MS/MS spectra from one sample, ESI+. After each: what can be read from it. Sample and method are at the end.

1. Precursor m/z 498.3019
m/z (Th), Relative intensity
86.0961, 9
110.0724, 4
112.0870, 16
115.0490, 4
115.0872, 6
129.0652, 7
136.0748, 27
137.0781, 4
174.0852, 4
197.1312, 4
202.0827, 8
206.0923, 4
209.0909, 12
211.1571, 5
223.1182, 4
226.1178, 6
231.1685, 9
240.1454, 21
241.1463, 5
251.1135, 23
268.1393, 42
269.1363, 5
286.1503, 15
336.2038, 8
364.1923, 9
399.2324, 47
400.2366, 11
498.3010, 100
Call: Ion C22H40N7O6+, likely [M+H]+ of C22H39N7O6; structure open. tR 3.3 min.
Ranked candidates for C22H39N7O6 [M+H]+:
- CC(C)CC(NC(=O)C(CCCNC(=N)N)NC(=O)C1CCC(=O)N1)C(=O)NC(C(=O)O)C(C)C (in silico), p=12%
- CCC(C)C(NC(=O)C(CCCNC(=N)N)NC(=O)C1CCC(=O)N1)C(=O)NC(C(=O)O)C(C)C (in silico), p=5%
- not listed, p=83%
Peak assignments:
- 86.0961: C5H12N+
- 112.0870: C5H10N3+
- 115.0872: C5H11N2O+
- 129.0652: C5H9N2O2+
- 136.0748: C8H10NO+
- 197.1312: C15H17+
- 202.0827: C8H8N7+
- 206.0923: C10H12N3O2+
- 209.0909: C10H13N2O3+
- 223.1182: C10H15N4O2+
- 226.1178: C10H16N3O3+
- 240.1454: C10H18N5O2+
- 251.1135: C11H15N4O3+
- 268.1393: C11H18N5O3+
- 286.1503: C11H20N5O4+
- 364.1923: C12H26N7O6+
- 399.2324: C17H31N6O5+ (C5H9NO lost)
- 498.3010: precursor

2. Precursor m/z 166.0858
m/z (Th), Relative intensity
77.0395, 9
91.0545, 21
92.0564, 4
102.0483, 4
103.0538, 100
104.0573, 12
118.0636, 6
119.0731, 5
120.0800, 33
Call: Tentative: Phenylalanine (C9H11NO2, [M+H]+), NC(Cc1ccccc1)C(=O)O, or a close isomer. Compound class: Organic acids and derivatives > Carboxylic acids and derivatives. tR 0.3 min.
Peak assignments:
- 91.0545: C7H7+ (C2H5NO2 lost)
- 103.0538: C8H7+ (CH5NO2 lost)
- 120.0800: C8H10N+ (CH2O2 lost)

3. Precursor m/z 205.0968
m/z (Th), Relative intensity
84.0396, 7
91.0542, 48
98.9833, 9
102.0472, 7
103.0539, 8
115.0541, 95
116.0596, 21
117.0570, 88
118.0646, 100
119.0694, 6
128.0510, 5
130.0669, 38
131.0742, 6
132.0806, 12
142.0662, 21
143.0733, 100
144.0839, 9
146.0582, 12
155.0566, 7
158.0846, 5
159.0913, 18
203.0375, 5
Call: Putatively Tryptophan (C11H12N2O2, [M+H]+): NC(Cc1c[nH]c2ccccc12)C(=O)O. Class: Indoles and derivatives. tR 1.3 min.
Peak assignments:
- 91.0542: C7H7+
- 103.0539: C8H7+
- 115.0541: C9H7+ (C2H6N2O2 lost)
- 117.0570: C8H7N+•
- 118.0646: C8H8N+ (*c1c[nH]c2ccccc12)
- 132.0806: C9H10N+ (*Cc1c[nH]c2ccccc12)
- 143.0733: C10H9N+•
- 159.0913: C10H11N2+ tryptophan immonium

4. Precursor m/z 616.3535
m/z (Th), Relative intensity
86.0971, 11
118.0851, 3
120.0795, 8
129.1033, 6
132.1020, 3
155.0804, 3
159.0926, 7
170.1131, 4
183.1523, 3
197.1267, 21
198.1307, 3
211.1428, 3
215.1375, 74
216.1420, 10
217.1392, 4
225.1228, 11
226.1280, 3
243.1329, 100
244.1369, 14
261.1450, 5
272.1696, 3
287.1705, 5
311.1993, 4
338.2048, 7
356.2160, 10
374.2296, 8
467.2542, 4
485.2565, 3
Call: Ion C28H50N5O10+, likely [M+H]+ of C28H49N5O10; structure open. tR 4.1 min.
Peak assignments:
- 86.0971: C5H12N+
- 120.0795: C8H10N+
- 197.1267: C8H15N5O+•
- 225.1228: C11H17N2O3+
- 243.1329: C11H19N2O4+
- 261.1450: C11H21N2O5+
- 287.1705: C12H23N4O4+
- 356.2160: C17H30N3O5+

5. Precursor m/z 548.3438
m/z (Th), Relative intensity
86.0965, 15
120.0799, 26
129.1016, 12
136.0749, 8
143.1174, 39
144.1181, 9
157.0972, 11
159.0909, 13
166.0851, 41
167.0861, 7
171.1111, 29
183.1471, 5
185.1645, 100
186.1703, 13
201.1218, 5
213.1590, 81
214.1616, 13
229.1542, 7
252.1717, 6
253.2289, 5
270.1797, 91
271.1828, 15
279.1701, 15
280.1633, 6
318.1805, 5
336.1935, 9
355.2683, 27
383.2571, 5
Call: Ion C28H46N5O6+, likely [M+H]+ of C28H45N5O6; structure open. tR 4.3 min.
Peak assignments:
- 86.0965: C5H12N+
- 120.0799: C8H10N+
- 129.1016: C6H13N2O+
- 136.0749: C8H10NO+
- 143.1174: C7H15N2O+
- 157.0972: C7H13N2O2+
- 159.0909: C10H11N2+
- 166.0851: C9H12NO2+
- 185.1645: C10H21N2O+
- 213.1590: C11H21N2O2+
- 229.1542: C11H21N2O3+
- 270.1797: C13H24N3O3+
- 279.1701: C15H23N2O3+
- 318.1805: C17H24N3O3+
- 355.2683: C18H35N4O3+
- 383.2571: C25H35O3+

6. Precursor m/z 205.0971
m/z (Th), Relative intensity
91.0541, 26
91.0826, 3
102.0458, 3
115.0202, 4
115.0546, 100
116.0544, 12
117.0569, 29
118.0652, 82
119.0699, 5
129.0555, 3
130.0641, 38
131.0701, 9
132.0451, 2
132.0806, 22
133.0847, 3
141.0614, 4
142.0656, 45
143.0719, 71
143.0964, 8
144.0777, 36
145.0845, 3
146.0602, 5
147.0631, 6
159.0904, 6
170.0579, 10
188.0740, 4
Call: [M+H]+, C11H12N2O2, C(=O)(O)C(N)Cc1c[nH]c2ccccc12, Tryptophan [level 2]. tR 2.6 min.
Peak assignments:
- 91.0541: C7H7+
- 115.0546: C9H7+ (C2H6N2O2 lost)
- 118.0652: C8H8N+ (*c1c[nH]c2ccccc12)
- 130.0641: C9H8N+ indolylmethyl (quinolinium)
- 132.0806: C9H10N+ (*Cc1c[nH]c2ccccc12)
- 142.0656: C10H8N+ (CH5NO2 lost)
- 143.0719: C10H9N+•
- 146.0602: C9H8NO+ (C2H5NO lost)
- 159.0904: C10H11N2+ tryptophan immonium

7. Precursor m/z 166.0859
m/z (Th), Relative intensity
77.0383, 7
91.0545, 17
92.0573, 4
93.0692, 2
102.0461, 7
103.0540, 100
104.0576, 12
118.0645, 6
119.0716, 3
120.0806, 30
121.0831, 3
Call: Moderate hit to Phenylalanine, NC(Cc1ccccc1)C(=O)O; C9H11NO2 as [M+H]+. The formula is firmer than the structure. tR 0.5 min.
Peak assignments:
- 77.0383: C6H5+ (C3H7NO2 lost)
- 91.0545: C7H7+ (C2H5NO2 lost)
- 93.0692: C7H9+ (C2H3NO2 lost)
- 103.0540: C8H7+ (CH5NO2 lost)
- 118.0645: C8H8N+ (CH4O2 lost)
- 120.0806: C8H10N+ (CH2O2 lost)

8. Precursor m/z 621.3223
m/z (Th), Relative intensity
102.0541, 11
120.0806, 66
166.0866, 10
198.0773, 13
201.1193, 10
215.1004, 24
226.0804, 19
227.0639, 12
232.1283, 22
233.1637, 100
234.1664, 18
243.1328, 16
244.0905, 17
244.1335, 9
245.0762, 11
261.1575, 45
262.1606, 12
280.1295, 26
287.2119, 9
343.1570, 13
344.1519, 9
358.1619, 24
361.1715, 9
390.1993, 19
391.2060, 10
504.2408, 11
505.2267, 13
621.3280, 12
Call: Ion C29H45N6O9+, likely [M+H]+ of C29H44N6O9; structure open. Class: Carboxylic acids and derivatives. tR 3.6 min.
Ranked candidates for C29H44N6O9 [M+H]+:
- CCC(C)C(NC(=O)C(N)Cc1ccccc1)C(=O)NC(CCC(=O)O)C(=O)NC(CC(N)=O)C(=O)NC(C(=O)O)C(C)C (in silico), p=6%
- CC(C)CC(NC(=O)C(N)Cc1ccccc1)C(=O)NC(CCC(=O)O)C(=O)NC(CC(N)=O)C(=O)NC(C(=O)O)C(C)C (in silico), p=5%
- not listed, p=89%
Peak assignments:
- 102.0541: C4H8NO2+
- 120.0806: C8H10N+
- 166.0866: C9H12NO2+
- 198.0773: C10H8N5+
- 215.1004: C7H13N5O3+•
- 226.0804: C7H10N6O3+•
- 232.1283: C9H18N3O4+
- 233.1637: C14H21N2O+
- 243.1328: C11H19N2O4+
- 244.1335: C15H18NO2+
- 245.0762: C9H13N2O6+
- 280.1295: C13H18N3O4+
- 287.2119: C18H27N2O+
- 343.1570: C9H23N6O8+
- 361.1715: C14H25N4O7+
- 391.2060: C17H31N2O8+
- 505.2267: C24H33N4O8+
- 621.3280: precursor

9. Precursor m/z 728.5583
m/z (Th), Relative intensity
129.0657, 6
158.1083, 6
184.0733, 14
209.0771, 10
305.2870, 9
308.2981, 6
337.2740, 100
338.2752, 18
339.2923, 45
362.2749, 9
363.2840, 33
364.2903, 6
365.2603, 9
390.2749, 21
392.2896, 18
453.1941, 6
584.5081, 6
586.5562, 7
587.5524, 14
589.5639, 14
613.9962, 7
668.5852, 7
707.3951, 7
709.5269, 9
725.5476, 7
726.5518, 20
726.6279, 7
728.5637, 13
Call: Composition C41H79NO7P+; not identified further. Class: Glycerophospholipids. tR 6.0 min.
Peak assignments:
- 184.0733: C5H15NO4P+
- 337.2740: C21H37O3+
- 339.2923: C24H37N+•
- 390.2749: C20H41NO4P+
- 392.2896: C24H40O4+•
- 586.5562: C39H72NO2+
- 587.5524: C36H76O3P+
- 728.5637: precursor

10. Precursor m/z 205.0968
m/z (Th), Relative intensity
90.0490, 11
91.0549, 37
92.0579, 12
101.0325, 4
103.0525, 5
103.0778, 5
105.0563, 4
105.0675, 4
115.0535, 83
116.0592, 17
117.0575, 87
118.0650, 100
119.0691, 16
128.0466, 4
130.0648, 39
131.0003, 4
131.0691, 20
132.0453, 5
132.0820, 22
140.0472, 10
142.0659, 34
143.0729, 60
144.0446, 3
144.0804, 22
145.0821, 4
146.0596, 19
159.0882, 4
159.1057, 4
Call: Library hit: Tryptophan; C11H12N2O2; [M+H]+; NC(Cc1c[nH]c2ccccc12)C(=O)O. tR 2.5 min.
Peak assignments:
- 91.0549: C7H7+
- 115.0535: C9H7+ (C2H6N2O2 lost)
- 117.0575: C8H7N+•
- 118.0650: C8H8N+ (*c1c[nH]c2ccccc12)
- 130.0648: C9H8N+ indolylmethyl (quinolinium)
- 143.0729: C10H9N+•
- 144.0804: C10H10N+ (CH3NO2 lost)
- 146.0596: C9H8NO+ (C2H5NO lost)

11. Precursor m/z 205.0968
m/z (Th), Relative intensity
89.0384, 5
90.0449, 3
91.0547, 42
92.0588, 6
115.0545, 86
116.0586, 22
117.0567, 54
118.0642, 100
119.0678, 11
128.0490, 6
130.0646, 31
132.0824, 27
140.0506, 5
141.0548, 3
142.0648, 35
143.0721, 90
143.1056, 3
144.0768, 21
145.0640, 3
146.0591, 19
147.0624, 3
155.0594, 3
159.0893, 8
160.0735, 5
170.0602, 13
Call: Neutral formula C11H12N2O2 ([M+H]+); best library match Tryptophan, SMILES c1cccc2[nH]cc(CC(N)C(=O)O)c12. tR 0.7 min.
Peak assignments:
- 89.0384: C7H5+
- 91.0547: C7H7+
- 115.0545: C9H7+ (C2H6N2O2 lost)
- 117.0567: C8H7N+•
- 118.0642: C8H8N+ (*c1c[nH]c2ccccc12)
- 128.0490: C9H6N+ (C2H7NO2 lost)
- 130.0646: C9H8N+ indolylmethyl (quinolinium)
- 142.0648: C10H8N+ (CH5NO2 lost)
- 143.0721: C10H9N+•
- 145.0640: C10H9O+ (CH4N2O lost)
- 146.0591: C9H8NO+ (C2H5NO lost)
- 155.0594: C10H7N2+ (CH6O2 lost)
- 170.0602: C11H8NO+ (H2O + NH3 lost)

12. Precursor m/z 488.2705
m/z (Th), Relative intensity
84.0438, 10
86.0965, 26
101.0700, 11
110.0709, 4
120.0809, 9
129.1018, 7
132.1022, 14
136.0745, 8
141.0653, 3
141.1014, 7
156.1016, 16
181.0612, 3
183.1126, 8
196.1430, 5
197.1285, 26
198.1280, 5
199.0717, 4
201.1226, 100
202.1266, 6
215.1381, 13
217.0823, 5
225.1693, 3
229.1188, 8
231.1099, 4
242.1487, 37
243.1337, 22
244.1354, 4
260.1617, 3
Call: Composition C21H38N5O8+; not identified further. tR 3.6 min.
Peak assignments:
- 84.0438: C4H6NO+
- 86.0965: C5H12N+
- 101.0700: C4H9N2O+
- 120.0809: C8H10N+
- 129.1018: C6H13N2O+
- 132.1022: C6H14NO2+
- 136.0745: C8H10NO+
- 141.1014: C7H13N2O+
- 156.1016: C8H14NO2+
- 183.1126: C9H15N2O2+
- 196.1430: C10H18N3O+
- 197.1285: C10H17N2O2+
- 198.1280: C14H16N+
- 201.1226: C9H17N2O3+
- 215.1381: C10H19N2O3+
- 217.0823: C8H13N2O5+
- 242.1487: C11H20N3O3+
- 243.1337: C11H19N2O4+

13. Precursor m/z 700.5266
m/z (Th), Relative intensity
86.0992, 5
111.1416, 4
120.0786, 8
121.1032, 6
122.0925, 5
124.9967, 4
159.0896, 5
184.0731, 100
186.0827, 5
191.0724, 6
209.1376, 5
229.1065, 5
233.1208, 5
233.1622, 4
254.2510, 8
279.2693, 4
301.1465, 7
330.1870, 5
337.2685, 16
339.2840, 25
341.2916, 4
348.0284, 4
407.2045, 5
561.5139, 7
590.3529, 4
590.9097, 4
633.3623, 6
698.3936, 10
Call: Composition C39H75NO7P+; not identified further. tR 5.9 min.
Peak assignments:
- 184.0731: C5H15NO4P+

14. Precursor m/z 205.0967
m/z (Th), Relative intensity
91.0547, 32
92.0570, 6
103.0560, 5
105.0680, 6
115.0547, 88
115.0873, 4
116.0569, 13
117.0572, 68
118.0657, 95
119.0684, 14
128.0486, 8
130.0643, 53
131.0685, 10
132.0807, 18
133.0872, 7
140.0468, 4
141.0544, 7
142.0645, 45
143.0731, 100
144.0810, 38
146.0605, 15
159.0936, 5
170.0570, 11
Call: Tryptophan, C11H12N2O2, [M+H]+, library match (level 2). SMILES O=C(O)C(N)Cc1c[nH]c2ccccc12 Regioisomers cannot be ruled out by MS2. tR 0.7 min.
Peak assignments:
- 91.0547: C7H7+
- 115.0547: C9H7+ (C2H6N2O2 lost)
- 117.0572: C8H7N+•
- 118.0657: C8H8N+ (*c1c[nH]c2ccccc12)
- 128.0486: C9H6N+ (C2H7NO2 lost)
- 130.0643: C9H8N+ indolylmethyl (quinolinium)
- 132.0807: C9H10N+ (*Cc1c[nH]c2ccccc12)
- 142.0645: C10H8N+ (CH5NO2 lost)
- 143.0731: C10H9N+•
- 144.0810: C10H10N+ (CH3NO2 lost)
- 146.0605: C9H8NO+ (C2H5NO lost)

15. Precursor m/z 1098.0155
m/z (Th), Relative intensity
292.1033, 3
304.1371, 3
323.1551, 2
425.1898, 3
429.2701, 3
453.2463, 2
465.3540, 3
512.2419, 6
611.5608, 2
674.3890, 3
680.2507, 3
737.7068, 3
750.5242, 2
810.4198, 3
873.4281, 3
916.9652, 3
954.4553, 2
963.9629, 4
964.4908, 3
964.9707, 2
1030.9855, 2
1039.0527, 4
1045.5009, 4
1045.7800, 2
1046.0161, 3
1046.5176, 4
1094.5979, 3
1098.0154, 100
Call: Unassigned. tR 5.8 min.

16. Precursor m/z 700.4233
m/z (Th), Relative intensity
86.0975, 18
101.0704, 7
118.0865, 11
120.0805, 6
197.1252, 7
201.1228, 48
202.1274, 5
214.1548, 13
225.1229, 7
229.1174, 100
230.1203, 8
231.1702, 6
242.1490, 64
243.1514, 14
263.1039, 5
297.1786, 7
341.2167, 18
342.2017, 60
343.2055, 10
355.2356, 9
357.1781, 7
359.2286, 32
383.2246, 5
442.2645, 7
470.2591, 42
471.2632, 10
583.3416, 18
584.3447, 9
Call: Composition C32H58N7O10+; not identified further. Class: Carboxylic acids and derivatives. tR 4.5 min.
Peak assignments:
- 101.0704: C4H9N2O+
- 118.0865: C5H12NO2+
- 120.0805: C8H10N+
- 201.1228: C9H17N2O3+
- 214.1548: C10H20N3O2+
- 225.1229: C11H17N2O3+
- 229.1174: C10H17N2O4+
- 231.1702: C11H23N2O3+
- 242.1490: C11H20N3O3+
- 263.1039: C14H11N6+
- 359.2286: C16H31N4O5+
- 383.2246: C13H31N6O7+
- 470.2591: C21H36N5O7+
- 583.3416: C27H47N6O8+

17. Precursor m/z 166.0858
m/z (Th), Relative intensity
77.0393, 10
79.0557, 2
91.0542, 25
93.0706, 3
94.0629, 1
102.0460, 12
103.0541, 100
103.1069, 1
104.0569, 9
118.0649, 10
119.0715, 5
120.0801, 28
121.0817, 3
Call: Formula C9H11NO2, ion [M+H]+. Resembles Phenylalanine (c1ccccc1CC(N)C(=O)O) but not peak for peak; possibly an isomer. tR 0.5 min.
Peak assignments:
- 77.0393: C6H5+ (C3H7NO2 lost)
- 91.0542: C7H7+ (C2H5NO2 lost)
- 93.0706: C7H9+ (C2H3NO2 lost)
- 102.0460: C8H6+•
- 103.0541: C8H7+ (CH5NO2 lost)
- 118.0649: C8H8N+ (CH4O2 lost)
- 120.0801: C8H10N+ (CH2O2 lost)

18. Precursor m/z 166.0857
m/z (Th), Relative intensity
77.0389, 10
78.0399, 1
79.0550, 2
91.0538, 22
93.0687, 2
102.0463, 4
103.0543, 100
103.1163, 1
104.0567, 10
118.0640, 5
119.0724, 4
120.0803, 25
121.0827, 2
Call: Tentative: Phenylalanine (C9H11NO2, [M+H]+), NC(Cc1ccccc1)C(=O)O, or a close isomer. tR 0.5 min.
Peak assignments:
- 77.0389: C6H5+ (C3H7NO2 lost)
- 79.0550: C6H7+ (C3H5NO2 lost)
- 91.0538: C7H7+ (C2H5NO2 lost)
- 93.0687: C7H9+ (C2H3NO2 lost)
- 103.0543: C8H7+ (CH5NO2 lost)
- 118.0640: C8H8N+ (CH4O2 lost)
- 120.0803: C8H10N+ (CH2O2 lost)

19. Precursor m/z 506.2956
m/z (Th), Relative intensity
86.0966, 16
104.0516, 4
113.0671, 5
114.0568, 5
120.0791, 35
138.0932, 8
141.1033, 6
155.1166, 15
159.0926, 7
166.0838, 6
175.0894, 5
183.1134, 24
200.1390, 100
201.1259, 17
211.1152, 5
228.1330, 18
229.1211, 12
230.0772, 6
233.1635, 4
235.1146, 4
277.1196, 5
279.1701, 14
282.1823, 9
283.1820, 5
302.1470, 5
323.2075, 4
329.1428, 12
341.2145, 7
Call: Ion C25H40N5O6+, likely [M+H]+ of C25H39N5O6; structure open. tR 4.2 min.
Peak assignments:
- 86.0966: C5H12N+
- 200.1390: C9H18N3O2+
- 228.1330: C10H18N3O3+
- 229.1211: C15H17O2+
- 230.0772: C8H12N3O5+
- 233.1635: C14H21N2O+
- 279.1701: C15H23N2O3+

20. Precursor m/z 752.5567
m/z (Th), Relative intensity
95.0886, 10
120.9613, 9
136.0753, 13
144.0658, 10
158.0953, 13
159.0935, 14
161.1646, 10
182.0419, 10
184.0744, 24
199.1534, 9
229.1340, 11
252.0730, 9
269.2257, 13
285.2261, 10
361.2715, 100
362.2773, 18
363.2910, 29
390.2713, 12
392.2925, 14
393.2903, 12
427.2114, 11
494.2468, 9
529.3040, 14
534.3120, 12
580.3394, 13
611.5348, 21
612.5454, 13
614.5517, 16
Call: Composition C43H79NO7P+; not identified further. tR 5.9 min.
Peak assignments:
- 136.0753: C8H10NO+
- 144.0658: C6H10NO3+
- 158.0953: C11H12N+
- 184.0744: C12H10NO+
- 269.2257: C20H29+
- 361.2715: C23H37O3+
- 363.2910: C26H37N+•
- 427.2114: C21H34NO6P+•
- 612.5454: C37H75NO3P+
- 614.5517: C40H72NO3+

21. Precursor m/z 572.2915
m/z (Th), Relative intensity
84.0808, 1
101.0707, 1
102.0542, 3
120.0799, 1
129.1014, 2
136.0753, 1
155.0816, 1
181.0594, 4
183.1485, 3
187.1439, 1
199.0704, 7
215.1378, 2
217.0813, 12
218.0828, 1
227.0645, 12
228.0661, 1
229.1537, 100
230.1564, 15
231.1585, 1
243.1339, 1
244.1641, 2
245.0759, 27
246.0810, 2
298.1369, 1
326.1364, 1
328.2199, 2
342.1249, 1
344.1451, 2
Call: Composition C25H42N5O10+; not identified further. tR 3.4 min.
Peak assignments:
- 199.0704: C8H11N2O4+
- 217.0813: C8H13N2O5+
- 227.0645: C7H9N5O4+•
- 229.1537: C11H21N2O3+
- 245.0759: C9H13N2O6+

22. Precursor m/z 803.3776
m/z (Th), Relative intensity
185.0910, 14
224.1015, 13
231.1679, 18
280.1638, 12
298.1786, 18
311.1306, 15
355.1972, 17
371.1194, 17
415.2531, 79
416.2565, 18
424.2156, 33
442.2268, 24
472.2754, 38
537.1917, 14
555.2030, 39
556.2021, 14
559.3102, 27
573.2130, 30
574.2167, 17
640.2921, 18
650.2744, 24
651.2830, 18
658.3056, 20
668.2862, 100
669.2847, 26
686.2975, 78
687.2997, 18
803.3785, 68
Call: Unassigned. tR 3.4 min.

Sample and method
Species: Homo sapiens
Instrument: maXis
Sample metadata: material: sputum; extract: ethyl acetate and methanol; method: Bruker maXis Impact II, C18 reversed-phase LC-MS/MS; clinical group: cystic fibrosis
Study: Longitudinal CF Sputum Samples
Keywords: Cystic Fibrosis
Accession: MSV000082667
